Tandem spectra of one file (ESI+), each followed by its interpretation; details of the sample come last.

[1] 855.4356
[149.1326, 2930] C11H17+|[189.1633, 2301] C14H21+|[233.1541, 2529] C15H21O2+|[247.1690, 5220] C16H23O2+|[435.3272, 6118] C30H43O2+|[453.3368, 6323] C30H45O3+|[454.3403, 2068]|[481.3321, 10000] C31H45O4+|[482.3352, 3281]|[499.3415, 3232] C31H47O5+
-> Ion C43H67O17+, likely [M+H]+ of C43H66O17; structure open. Estimated probability 0.96. RT = 4.7 min.
Ranked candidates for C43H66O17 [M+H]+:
- COC(=O)C1(C)CCC2(C(=O)OC3OC(CO)C(O)C(O)C3O)CCC3(C)C(=CCC4C5(C)CCC(OC6OC(C(=O)O)C(O)C(O)C6O)C(C)(CO)C5CCC43C)C2C1 (in silico): 0.11
- none of these: 0.89

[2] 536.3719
[155.0124, 651]|[173.0189, 525]|[363.1724, 469]|[364.3606, 2496]|[365.3604, 878]|[395.3531, 10000] C25H47O3+|[396.3555, 2783]|[497.2790, 1483]|[498.2710, 449]|[536.3676, 398] C27H55NO7P+ precursor
-> Level 3: LPE 22:1 | C27H54NO7P | [M+H]+. RT = 8.3 min

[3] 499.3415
[149.1322, 4402] C11H17+|[159.1168, 3728] C12H15+|[161.1321, 5571] C12H17+|[173.1321, 10000] C13H17+|[187.1480, 8032] C14H19+|[189.1631, 6855] C14H21+|[201.1630, 4248] C15H21+|[207.1740, 6875] C14H23O+|[233.1539, 6299] C15H21O2+|[247.1682, 5254]
-> Ion C31H47O5+, likely [M+H]+ of C31H46O5; structure open. Estimated probability 0.86. RT = 5.0 min

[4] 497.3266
[161.1313, 4011]|[171.1180, 4124]|[173.1325, 10000] C13H17+|[185.1324, 3821] C14H17+|[187.1484, 8838] C14H19+|[207.1719, 3696]|[233.1551, 3684]|[247.1694, 3430] C16H23O2+|[391.3015, 3933] C28H39O+|[451.3209, 5210] C30H43O3+
-> Ion formula C31H45O5+; adduct and structure open. Another ion of the same compound would help confirm this. Estimated probability 0.90. RT = 4.8 min

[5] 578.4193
[86.0978, 226]|[104.1075, 2537] C5H14NO+|[125.0006, 329]|[184.0735, 10000] C5H15NO4P+|[185.0774, 558]|[258.1100, 323]|[395.3530, 376]|[560.4086, 687] C30H59NO6P+|[561.4155, 242]|[578.4189, 3914] C30H61NO7P+ precursor
-> LPC 22:1, C30H60NO7P, [M+H]+; lysophosphatidylcholine by its class-specific fragments. RT = 8.4 min

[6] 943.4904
[149.1315, 1396]|[189.1653, 1421]|[207.1738, 3298] C14H23O+|[405.3140, 1375] C29H41O+|[411.2907, 1556] C27H39O3+|[423.3250, 1891] C29H43O2+|[451.3213, 10000] C30H43O3+|[452.3223, 3306]|[469.3329, 4028] C30H45O4+|[470.3372, 1464]
-> Ion formula C47H75O19+; adduct and structure open. Estimated probability 0.98. RT = 4.6 min

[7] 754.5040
[121.0996, 386]|[184.0741, 5596] C5H15NO4P+|[259.2019, 492]|[315.2309, 584] C21H31O2+|[317.2469, 441] C21H33O2+|[337.2741, 389]|[595.4749, 10000] C39H63O4+|[596.4774, 5093]|[597.4759, 1019]|[752.5284, 977]
-> Ion formula C41H73NO9P+; adduct and structure open. Class: Glycerophospholipids. Estimated probability 0.92. RT = 8.9 min

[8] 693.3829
[141.0185, 7183] C6H5O4+|[149.1328, 5015] C11H17+|[189.1649, 4204] C14H21+|[201.1636, 3506] C15H21+|[205.1582, 3667] C14H21O+|[245.1529, 3503] C16H21O2+|[247.1689, 7251] C16H23O2+|[435.3255, 8027] C30H43O2+|[453.3382, 8130] C30H45O3+|[481.3306, 10000] C31H45O4+
-> Ion C37H57O12+, likely [M+H]+ of C37H56O12; structure open. Estimated probability 0.94. RT = 4.7 min

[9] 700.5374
[248.2368, 685] C17H30N+|[250.2533, 1143] C17H32N+|[258.2434, 731] C15H32NO2+|[262.2531, 10000] C18H32N+|[263.2563, 1888]|[280.2641, 1103] C18H34NO+|[502.4639, 2542] C33H60NO2+|[503.4679, 817]|[520.4735, 1625] C33H62NO3+|[682.5268, 720] C39H72NO8+
-> Lipid HexCer 33:2;O3 (C39H73NO9, [M+H]+); chains and positions are not fixed. Estimated probability 0.94. RT = 9.7 min

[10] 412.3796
[137.0596, 1080] C8H9O2+|[268.2614, 813]|[294.2773, 775]|[296.2951, 10000] C19H38NO+|[297.2973, 2177]|[322.3109, 2559] C21H40NO+|[324.2907, 3367] C20H38NO2+|[325.2945, 1015]|[378.3746, 3481]|[379.3817, 1364]
-> Ion C25H50NO3+, likely [M+H]+ of C25H49NO3; structure open. Estimated probability 0.92. RT = 9.5 min

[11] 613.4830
[109.1026, 1379]|[121.1007, 1240] C9H13+|[147.1147, 1246]|[173.1314, 1726]|[261.2215, 2242] C18H29O+|[335.2570, 5962] C21H35O3+|[336.2605, 1168]|[337.2735, 2637] C21H37O3+|[596.4778, 1199] C39H64O4+•|[613.4829, 10000] C39H65O5+ precursor
-> Ion C39H65O5+, likely [M+H]+ of C39H64O5; structure open. Estimated probability 0.94. RT = 9.2 min

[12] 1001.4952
[141.0177, 1956] C6H5O4+|[145.0491, 3340] C6H9O4+|[159.0282, 1394] C6H7O5+|[163.0612, 2610]|[191.1793, 2339] C14H23+|[247.1673, 1814]|[321.0833, 1722] C12H17O10+|[437.3418, 3296] C30H45O2+|[483.3466, 10000] C31H47O4+|[484.3485, 2991]
-> Ion C49H77O21+, likely [M+H]+ of C49H76O21; structure open. Estimated probability 0.97. RT = 4.8 min.
Ranked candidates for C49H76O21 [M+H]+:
- COC(=O)C1(C)CCC2(C(=O)OC3OC(CO)C(O)C(O)C3O)CCC3(C)C(=CCC4C5(C)CCC(OC6OC(C(=O)O)C(O)C(O)C6OC6OC(CO)C(O)C(O)C6O)C(C)(C)C5CCC43C)C2C1: 0.08
- COC(=O)C1(C)CCC2(C(=O)OC3OC(CO)C(O)C(O)C3O)CCC3(C)C(=CCC4C5(C)CCC(OC6OC(C(=O)O)C(O)C(OC7OC(CO)C(O)C(O)C7O)C6O)C(C)(C)C5CCC43C)C2C1 (in silico): 0.04
- none of these: 0.88

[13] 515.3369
[159.1167, 2571] C12H15+|[161.1319, 2920] C12H17+|[173.1330, 4431] C13H17+|[175.1487, 4321] C13H19+|[177.1649, 5591] C13H21+|[187.1477, 10000] C14H19+|[189.1633, 3210] C14H21+|[205.1591, 4189] C14H21O+|[235.1706, 3110] C15H23O2+|[247.1688, 6138] C16H23O2+
-> Ion formula C31H47O6+; adduct and structure open. Estimated probability 0.92. RT = 4.8 min

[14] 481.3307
[147.1164, 4062] C11H15+|[159.1171, 4839] C12H15+|[161.1317, 4771] C12H17+|[173.1324, 10000] C13H17+|[187.1495, 6147]|[189.1638, 3845] C14H21+|[215.1789, 8467] C16H23+|[375.3027, 4077]|[435.3241, 9058] C30H43O2+|[436.3287, 3918]
-> Level 3: related to the [M+H-H2O]+ ion of 3-Hydroxy-11-ursen-28,13-olide, CC1CCC23CCC4(C)C5(C)CCC6C(C)(C)C(O)CCC6(C)C5C=CC4(OC2=O)C3C1C, with +CO2 (+43.9898 Da). Ion formula C31H45O4+. The link is tentative. RT = 4.8 min

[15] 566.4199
[151.0737, 906]|[152.0771, 296]|[155.0122, 576]|[282.2786, 786] C18H36NO+|[310.3120, 699] C20H40NO+|[394.4044, 1455] C26H52NO+|[395.4149, 359]|[425.3989, 10000] C27H53O3+|[426.4036, 3088]|[427.4021, 349]
-> LPE 24:0, C29H60NO7P, [M+H]+; lysophosphatidylethanolamine by its class-specific fragments. The spectrum gives chain length, not branching or attachment site. RT = 9.6 min

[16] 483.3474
[149.1329, 1120] C11H17+|[161.1324, 1086] C12H17+|[173.1322, 4558] C13H17+|[187.1479, 10000] C14H19+|[188.1513, 1650]|[191.1790, 3269] C14H23+|[203.1788, 1824] C15H23+|[233.1536, 3613] C15H21O2+|[247.1686, 4229] C16H23O2+|[437.3421, 1006] C30H45O2+
-> Ion formula C31H47O4+; adduct and structure open. Estimated probability 1.00. RT = 5.1 min

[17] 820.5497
[146.9814, 1820] C2H5NaO4P+|[184.0731, 5874]|[185.0750, 599]|[637.4827, 10000]|[638.4868, 4812]|[639.4908, 1082]|[761.4746, 7324] C41H71NaO9P+|[762.4743, 3079]|[763.4765, 1101]|[820.5476, 8438] C44H80NNaO9P+ precursor
-> Ion C44H80NNaO9P+, likely [M+Na]+ of C44H80NO9P; structure open. Estimated probability 0.93. RT = 9.3 min

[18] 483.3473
[135.1148, 1394]|[173.1325, 5239] C13H17+|[187.1478, 10000] C14H19+|[188.1523, 1702]|[189.1632, 1396] C14H21+|[191.1777, 3735]|[203.1786, 2135] C15H23+|[233.1521, 3887]|[247.1685, 5068] C16H23O2+|[437.3417, 1307] C30H45O2+
-> Ion formula C31H47O4+; adduct and structure open. Estimated probability 1.00. RT = 4.7 min

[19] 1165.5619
[127.0399, 1793] C6H7O3+|[145.0497, 9468] C6H9O4+|[163.0601, 10000] C6H11O5+|[207.1741, 4424] C14H23O+|[325.1128, 9082] C12H21O10+|[435.3258, 2124] C30H43O2+|[453.3390, 2942] C30H45O3+|[481.3319, 6543] C31H45O4+|[482.3349, 1615]|[499.3412, 3186] C31H47O5+
-> Ion formula C55H89O26+; adduct and structure open. Class: Prenol lipids. Estimated probability 0.99. RT = 4.5 min

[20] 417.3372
[123.0441, 10000] C7H7O2+|[124.0501, 958]|[137.0601, 2947] C8H9O2+|[149.0553, 1238]|[163.0719, 857]|[169.1573, 911]|[263.2011, 798] C17H27O2+|[291.1944, 1833] C18H27O3+|[319.2249, 720]|[417.3391, 1523] C27H45O3+ precursor
-> Ion formula C27H45O3+; adduct and structure open. Estimated probability 0.97. RT = 8.9 min

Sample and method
Source given for the study: food metagenome
Acquired on: maXis
Study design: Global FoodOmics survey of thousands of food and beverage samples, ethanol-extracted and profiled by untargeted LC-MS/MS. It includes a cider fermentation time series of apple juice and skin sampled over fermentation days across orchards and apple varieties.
Extract: ethanol-water
Method: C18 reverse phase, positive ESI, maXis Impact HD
Material: food
Data set: GFOP - Food - Plate1-26;28
